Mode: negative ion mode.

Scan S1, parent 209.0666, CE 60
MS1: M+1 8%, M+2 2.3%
163.062 100 C6H11O5- loss of CH2O2
136.932 72
108.089 38
85.030 44 C4H5O2-
78.959 68
59.014 34 C2H3O2-
-> Composition C7H13O7-; not identified further. Class: Organooxygen compounds. Estimated probability 1.00. RT 4.3 min.

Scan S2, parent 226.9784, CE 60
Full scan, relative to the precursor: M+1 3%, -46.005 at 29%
180.922 4
136.932 9
112.986 29 C2F3O2-
78.959 25
68.996 100 CF3-
-> Composition C4HF6O4-; not identified further. Class: Carboxylic acids and derivatives. Estimated probability 0.98. RT 4.3 min.

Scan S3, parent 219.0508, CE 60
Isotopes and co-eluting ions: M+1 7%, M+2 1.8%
188.022 21
175.041 17
173.046 35 C7H9O5- loss of CH2O2
143.108 49
141.093 34
97.066 20 C6H9O-
93.035 100 C6H5O-
-> Composition C8H11O7-; not identified further. Estimated probability 0.98. RT 4.3 min.

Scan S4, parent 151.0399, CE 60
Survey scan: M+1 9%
151.040 100 C8H7O3- precursor
123.045 99 C7H7O2- loss of CO
122.037 54 C7H6O2-•
108.022 8
105.035 4 C7H5O- loss of CH2O2
95.050 6 C6H7O- loss of C2O2
93.035 4
-> Composition C8H7O3-; not identified further. Estimated probability 1.00. RT 4.4 min.

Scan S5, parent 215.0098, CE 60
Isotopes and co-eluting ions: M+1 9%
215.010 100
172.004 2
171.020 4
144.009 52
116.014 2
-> Ion C10H3N2O4-, likely [M-H]- of C10H4N2O4; structure open. Estimated probability 0.99. RT 4.4 min.
Candidates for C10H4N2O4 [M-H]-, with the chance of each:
  pyrrolo[3,4-f]isoindole-1,3,5,7-tetrone, O=c1[nH]c(=O)c2cc3c(=O)[nH]c(=O)c3cc12: 0.49
  pyrrolo[3,4-e]isoindole-1,3,6,8-tetrone, O=c1[nH]c(=O)c2c1ccc1c(=O)[nH]c(=O)c12: 0.11
  3,5-diiminofuro[3,4-f][2]benzofuran-1,7-dione, N=c1oc(=O)c2cc3c(=O)oc(=N)c3cc12: 0.04
  none of these: 0.36

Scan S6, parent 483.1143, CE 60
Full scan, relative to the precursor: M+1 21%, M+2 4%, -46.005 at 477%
483.115 71 C21H23O13- precursor
327.073 23 C14H15O9-
313.057 28 C13H13O9-
183.029 19 C8H7O5-
169.014 58 C7H5O5-
168.007 19 C7H4O5-•
154.027 33 C7H6O4-•
139.004 100
125.025 78 C6H5O3-
124.017 80 C6H4O3-•
123.009 34
111.009 31 C5H3O3-
107.014 42
78.011 20
-> Composition C21H23O13-; not identified further. Class: Organooxygen compounds. Estimated probability 1.00. RT 4.4 min.

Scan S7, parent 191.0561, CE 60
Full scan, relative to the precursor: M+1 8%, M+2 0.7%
191.056 100 C7H11O6- precursor
127.040 6 C6H7O3- loss of CH2O2 + H2O
111.045 4 C6H7O2- loss of CH4O4
111.009 7
109.029 5 C6H5O2- loss of CH6O4
102.949 3
93.035 19 C6H5O- loss of CH6O5
87.009 15 C3H3O3-
85.030 54 C4H5O2-
81.035 3 C5H5O-
71.014 4 C3H3O2-
69.035 3 C4H5O-
67.019 4 C4H3O-
59.014 10 C2H3O2- acetate or sugar cross-ring ion
-> [M-H]-, C7H12O6, O=C(O)C1(O)CC(O)C(O)C(O)C1, Quinic acid [level 2]. RT 4.4 min.

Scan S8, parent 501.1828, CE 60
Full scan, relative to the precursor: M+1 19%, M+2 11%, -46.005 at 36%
344.821 12
300.352 13
297.119 24 C11H21O9-
279.110 37 C11H19O8-
239.838 13
135.067 14 C5H11O4-
125.024 12 C6H5O3-
101.024 12 C4H5O3-
85.030 20 C4H5O2-
78.959 11
73.029 25 C3H5O2-
71.014 33 C3H3O2-
61.978 8
59.014 100 C2H3O2-
-> Composition C19H33O15-; not identified further. Estimated probability 0.93. RT 4.5 min.

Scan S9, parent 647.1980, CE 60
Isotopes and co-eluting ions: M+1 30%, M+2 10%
643.639 30
449.125 92 C25H21O8-
437.125 100 C24H21O8-
289.073 86 C15H13O6-
175.041 38 C10H7O3-
161.025 66 C9H5O3-
149.025 40 C8H5O3-
125.025 45 C6H5O3-
123.045 91 C7H7O2-
121.030 32 C7H5O2-
109.029 96 C6H5O2-
108.022 37 C6H4O2-•
93.035 44 C6H5O-
59.014 45 C2H3O2-
-> Best ion formula, uncertain: C31H35O15-. Estimated probability 0.61. RT 4.5 min.

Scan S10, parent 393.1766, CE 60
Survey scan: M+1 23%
326.021 53
205.051 53 C11H9O4-
185.163 40
145.030 80 C9H5O2-
119.050 100 C8H7O-
117.035 89 C8H5O-
85.029 74 C4H5O2-
75.064 33
72.047 37
71.014 90 C3H3O2-
59.014 82 C2H3O2-
-> Best ion formula, uncertain: C17H29O10-. Estimated probability 0.51. RT 4.5 min.

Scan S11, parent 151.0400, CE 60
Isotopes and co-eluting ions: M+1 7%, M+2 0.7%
151.040 100 C8H7O3- precursor
123.045 98 C7H7O2- loss of CO
122.037 61 C7H6O2-•
121.030 3 C7H5O2- loss of CH2O
108.022 7
105.035 4
95.050 7 C6H7O- loss of C2O2
93.035 4 C6H5O- loss of C2H2O2
-> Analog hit: 3-Hydroxybenzaldehyde | O=Cc1cccc(O)c1 | [M-H]- | delta +30.0106 | +CH2O. Likely C8H8O3, observed as [M-H]-. RT 4.5 min.

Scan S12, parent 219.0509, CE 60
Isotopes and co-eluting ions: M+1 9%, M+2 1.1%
217.195 24
201.239 18
173.046 28 C7H9O5- loss of CH2O2
109.983 16
93.035 100 C6H5O-
87.114 16
78.959 21
71.014 21 C3H3O2-
67.019 42 C4H3O-
62.026 12
-> Composition C8H11O7-; not identified further. Estimated probability 1.00. RT 4.5 min.

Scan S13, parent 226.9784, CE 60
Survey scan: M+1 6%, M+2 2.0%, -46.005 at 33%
180.923 7
164.927 9
136.932 10
112.986 35 C2F3O2-
78.959 29
68.996 100 CF3-
-> Composition C4HF6O4-; not identified further. Class: Carboxylic acids and derivatives. Estimated probability 0.98. RT 4.5 min.

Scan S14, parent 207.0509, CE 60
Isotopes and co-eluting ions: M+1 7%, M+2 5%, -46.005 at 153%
184.104 23
162.984 31
161.046 100 C6H9O5- loss of CH2O2
118.993 52
118.929 18
101.025 27 C4H5O3-
82.061 22
75.003 60
73.030 50 C3H5O2-
71.014 47 C3H3O2-
59.014 66 C2H3O2-
-> Composition C7H11O7-; not identified further. Estimated probability 1.00. RT 4.5 min.

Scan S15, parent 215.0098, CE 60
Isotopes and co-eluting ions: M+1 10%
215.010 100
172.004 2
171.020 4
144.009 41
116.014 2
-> Ion C10H3N2O4-, likely [M-H]- of C10H4N2O4; structure open. Estimated probability 0.99. RT 4.5 min.
Candidates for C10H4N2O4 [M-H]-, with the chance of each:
  pyrrolo[3,4-f]isoindole-1,3,5,7-tetrone, O=c1[nH]c(=O)c2cc3c(=O)[nH]c(=O)c3cc12: 0.49
  pyrrolo[3,4-e]isoindole-1,3,6,8-tetrone, O=c1[nH]c(=O)c2c1ccc1c(=O)[nH]c(=O)c12: 0.11
  3,5-diiminofuro[3,4-f][2]benzofuran-1,7-dione, N=c1oc(=O)c2cc3c(=O)oc(=N)c3cc12: 0.04
  none of these: 0.36

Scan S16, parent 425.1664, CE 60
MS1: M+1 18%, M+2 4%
247.119 5 C11H19O6-
191.056 15 C7H11O6-
179.056 15 C6H11O6-
161.046 5 C6H9O5-
149.046 12 C5H9O5-
131.035 31 C5H7O4-
119.035 17 C4H7O4-
113.025 15 C5H5O3-
101.024 28 C4H5O3-
89.025 60 C3H5O3-
85.030 9 C4H5O2-
83.014 5 C4H3O2-
71.014 49 C3H3O2-
59.014 100 C2H3O2-
-> Composition C17H29O12-; not identified further. Estimated probability 1.00. RT 4.5 min.

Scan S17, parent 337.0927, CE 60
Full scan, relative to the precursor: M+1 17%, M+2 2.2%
191.056 18 C7H11O6- quinate
173.046 100 C7H9O5-
163.040 18 C9H7O3- coumarate
155.035 4 C7H7O4-
137.024 6 C7H5O3-
119.050 45 C8H7O-
111.045 7 C6H7O2-
93.035 79 C6H5O-
85.030 12 C4H5O2-
71.014 5 C3H3O2-
69.035 3 C4H5O-
67.019 12 C4H3O-
59.014 5 C2H3O2- acetate or sugar cross-ring ion
-> Level 2: 4-P-Coumaroylquinic acid | C16H18O8 | [M-H]- | OC1CC(O)(C(=O)O)CC(O)C1OC(=O)C=Cc1ccc(O)cc1. Belongs to Organooxygen compounds. RT 4.6 min.

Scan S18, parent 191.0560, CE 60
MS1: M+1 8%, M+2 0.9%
191.056 100 C7H11O6- precursor
127.040 7 C6H7O3- loss of CH2O2 + H2O
111.045 3 C6H7O2- loss of CH4O4
111.009 5
109.030 4 C6H5O2- loss of CH6O4
93.035 16 C6H5O- loss of CH6O5
87.009 14 C3H3O3-
85.030 50 C4H5O2-
83.050 3 C5H7O-
81.035 3 C5H5O-
71.014 4 C3H3O2-
69.035 3 C4H5O-
67.019 3 C4H3O-
59.014 8 C2H3O2- acetate or sugar cross-ring ion
-> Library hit: Quinic acid; C7H12O6; [M-H]-; O=C(O)C1(O)CC(O)C(O)C(O)C1. Belongs to Organic oxygen compounds > Organooxygen compounds. May be an in-source fragment of S16. RT 4.6 min.

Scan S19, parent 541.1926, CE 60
183.066 100 C9H11O4-
182.059 28 C9H10O4-•
181.051 58 C9H9O4-
179.072 32 C10H11O3-
164.048 11 C9H8O3-•
153.056 11 C8H9O3-
151.040 17 C8H7O3-
146.038 14 C9H6O2-•
139.004 10
138.033 34 C7H6O3-•
137.024 34 C7H5O3-
111.010 10 C5H3O3-
109.029 12 C6H5O2-
97.030 12 C5H5O2-
-> Composition C25H33O13-; not identified further. Estimated probability 0.98. RT 4.6 min.

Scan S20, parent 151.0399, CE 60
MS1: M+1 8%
151.040 93 C8H7O3- precursor
123.045 100 C7H7O2- loss of CO
122.037 50 C7H6O2-•
108.022 5
105.035 4
95.050 6 C6H7O- loss of C2O2
-> Composition C8H7O3-; not identified further. Estimated probability 1.00. RT 4.6 min.

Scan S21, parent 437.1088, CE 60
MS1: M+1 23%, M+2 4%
347.077 100 C17H15O8- loss of C3H6O3
289.072 70 C15H13O6-
177.020 37 C9H5O4-
167.035 52 C8H7O4-
163.004 34
149.025 48 C8H5O3-
137.025 30 C7H5O3-
125.025 29 C6H5O3-
123.045 62 C7H7O2-
109.030 65 C6H5O2-
99.009 25 C4H3O3-
97.030 34 C5H5O2-
83.014 28 C4H3O2-
81.035 25 C5H5O-
-> Ion C20H21O11-, likely [M-H]- of C20H22O11; structure open. Estimated probability 1.00. RT 4.6 min.

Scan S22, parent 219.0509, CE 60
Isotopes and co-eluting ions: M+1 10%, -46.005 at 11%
173.046 52 C7H9O5- loss of CH2O2
160.951 17
153.092 17
93.035 100 C6H5O-
67.019 32 C4H3O-
59.014 19 C2H3O2-
-> Composition C8H11O7-; not identified further. Estimated probability 0.99. RT 4.6 min.

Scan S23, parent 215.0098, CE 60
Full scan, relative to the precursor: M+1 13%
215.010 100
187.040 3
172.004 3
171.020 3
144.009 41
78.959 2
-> Ion C10H3N2O4-, likely [M-H]- of C10H4N2O4; structure open. Estimated probability 0.99. RT 4.7 min.
Candidates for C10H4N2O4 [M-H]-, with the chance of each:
  pyrrolo[3,4-f]isoindole-1,3,5,7-tetrone, O=c1[nH]c(=O)c2cc3c(=O)[nH]c(=O)c3cc12: 0.49
  pyrrolo[3,4-e]isoindole-1,3,6,8-tetrone, O=c1[nH]c(=O)c2c1ccc1c(=O)[nH]c(=O)c12: 0.11
  3,5-diiminofuro[3,4-f][2]benzofuran-1,7-dione, N=c1oc(=O)c2cc3c(=O)oc(=N)c3cc12: 0.04
  none of these: 0.36

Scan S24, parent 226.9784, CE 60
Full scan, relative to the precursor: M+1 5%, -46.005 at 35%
180.922 5
164.927 5
136.932 9
112.986 34 C2F3O2-
78.959 27
68.996 100 CF3-
-> Composition C4HF6O4-; not identified further. Class: Carboxylic acids and derivatives. Estimated probability 0.98. RT 4.7 min.

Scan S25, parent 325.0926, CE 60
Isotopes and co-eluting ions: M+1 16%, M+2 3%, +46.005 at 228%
265.072 18 C13H13O6- loss of C2H4O2
205.051 18 C11H9O4-
163.040 28 C9H7O3-
161.061 14 C10H9O2-
145.030 59 C9H5O2-
133.066 10 C9H9O-
119.050 45 C8H7O-
117.035 50 C8H5O-
101.025 10 C4H5O3-
89.024 12 C3H5O3-
85.029 8 C4H5O2-
73.029 9 C3H5O2-
71.014 28 C3H3O2-
59.014 100 C2H3O2-
-> Composition C15H17O8-; not identified further. Class: Cinnamic acids and derivatives. Estimated probability 1.00. RT 4.7 min.

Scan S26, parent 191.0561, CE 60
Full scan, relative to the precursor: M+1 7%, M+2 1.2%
191.056 100 C7H11O6- precursor
127.040 7 C6H7O3- loss of CH2O2 + H2O
111.045 5 C6H7O2- loss of CH4O4
111.009 4
109.030 4 C6H5O2- loss of CH6O4
102.949 3
93.035 19 C6H5O- loss of CH6O5
87.009 13 C3H3O3-
85.030 58 C4H5O2-
81.035 4 C5H5O-
73.029 3 C3H5O2-
71.014 5 C3H3O2-
67.019 3 C4H3O-
59.014 11 C2H3O2- acetate or sugar cross-ring ion
-> [M-H]-, C7H12O6, O=C(O)C1(O)CC(O)C(O)C(O)C1, Quinic acid [level 2]. Compound class: Organic oxygen compounds / Organooxygen compounds. RT 4.7 min.

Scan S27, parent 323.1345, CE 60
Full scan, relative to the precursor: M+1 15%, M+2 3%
323.136 18 C13H23O9- precursor
119.035 14 C4H7O4-
113.025 9 C5H5O3-
101.024 18 C4H5O3-
89.025 27 C3H5O3-
85.030 7 C4H5O2-
71.014 33 C3H3O2-
59.014 100 C2H3O2-
-> Composition C13H23O9-; not identified further. Estimated probability 1.00. RT 4.7 min.

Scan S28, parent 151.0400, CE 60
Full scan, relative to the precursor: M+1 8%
151.040 95 C8H7O3- precursor
136.017 4
123.045 100 C7H7O2- loss of CO
122.037 57 C7H6O2-•
108.022 8
107.050 15 C7H7O- loss of CO2
105.035 4 C7H5O- loss of CH2O2
95.050 7 C6H7O- loss of C2O2
-> Composition C8H7O3-; not identified further. Possibly formed in the source. Estimated probability 1.00. RT 4.8 min.

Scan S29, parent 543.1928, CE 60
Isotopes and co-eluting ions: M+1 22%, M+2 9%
325.114 64 C12H21O10-
307.103 30 C12H19O9-
205.072 8 C8H13O6-
179.056 9 C6H11O6-
163.061 24 C6H11O5-
143.035 8 C6H7O4-
139.040 10 C7H7O3-
113.025 21 C5H5O3-
101.025 22 C4H5O3-
89.025 17 C3H5O3-
85.030 17 C4H5O2-
73.030 29 C3H5O2-
71.014 36 C3H3O2-
59.014 100 C2H3O2-
-> Composition C21H35O16-; not identified further. Class: Organooxygen compounds. Estimated probability 0.99. RT 4.8 min.

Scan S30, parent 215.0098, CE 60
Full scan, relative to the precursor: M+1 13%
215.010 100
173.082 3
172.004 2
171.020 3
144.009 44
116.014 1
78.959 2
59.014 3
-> Ion C10H3N2O4-, likely [M-H]- of C10H4N2O4; structure open. Estimated probability 0.98. RT 4.8 min.
Candidates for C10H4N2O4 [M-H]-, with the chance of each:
  pyrrolo[3,4-f]isoindole-1,3,5,7-tetrone, O=c1[nH]c(=O)c2cc3c(=O)[nH]c(=O)c3cc12: 0.49
  pyrrolo[3,4-e]isoindole-1,3,6,8-tetrone, O=c1[nH]c(=O)c2c1ccc1c(=O)[nH]c(=O)c12: 0.11
  3,5-diiminofuro[3,4-f][2]benzofuran-1,7-dione, N=c1oc(=O)c2cc3c(=O)oc(=N)c3cc12: 0.04
  none of these: 0.36

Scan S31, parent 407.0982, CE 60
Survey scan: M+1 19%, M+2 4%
347.077 100 C17H15O8- loss of C2H4O2
329.067 27 C17H13O7- loss of C2H6O3
289.072 86 C15H13O6-
177.019 41 C9H5O4-
167.035 73 C8H7O4-
165.019 28 C8H5O4-
163.004 39
152.012 57 C7H4O4-•
149.025 50 C8H5O3-
137.025 50 C7H5O3-
123.045 57 C7H7O2-
109.030 65 C6H5O2-
99.009 28 C4H3O3-
97.030 27 C5H5O2-
-> Composition C19H19O10-; not identified further. Estimated probability 1.00. RT 4.8 min.

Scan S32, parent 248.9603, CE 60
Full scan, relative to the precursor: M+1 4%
192.929 3
154.974 29 C2F4NaO2- loss of C2F2O2
136.932 4
112.986 61 C2F3O2-
78.959 12
68.996 100 CF3-
60.987 21
58.991 4
-> Composition C4F6NaO4-; not identified further. This ion alone may not settle the call. Estimated probability 0.96. RT 4.8 min.

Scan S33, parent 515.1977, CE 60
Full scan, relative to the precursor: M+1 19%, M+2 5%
297.119 47 C11H21O9-
279.109 28 C11H19O8-
161.046 7 C6H9O5-
135.066 17 C5H11O4-
117.056 8 C5H9O3-
113.024 12 C5H5O3-
101.025 20 C4H5O3-
89.025 13 C3H5O3-
87.045 9 C4H7O2-
85.030 16 C4H5O2-
73.030 16 C3H5O2-
71.014 28 C3H3O2-
69.035 7 C4H5O-
59.014 100 C2H3O2-
-> Composition C20H35O15-; not identified further. Estimated probability 0.99. RT 4.9 min.

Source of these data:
Organism or sample type: Quercus ilex
Instrument: Thermo Q Exactive Orbitrap
Run details: material: leaf; method: negative mode; time: day 12; treatment: combined stress (P. cinnamomi inoculation plus drought); chromatography: Reversed phase; ACQUITY UPLC BEH C18 (100 x 2.1mm,1.7um)
Title: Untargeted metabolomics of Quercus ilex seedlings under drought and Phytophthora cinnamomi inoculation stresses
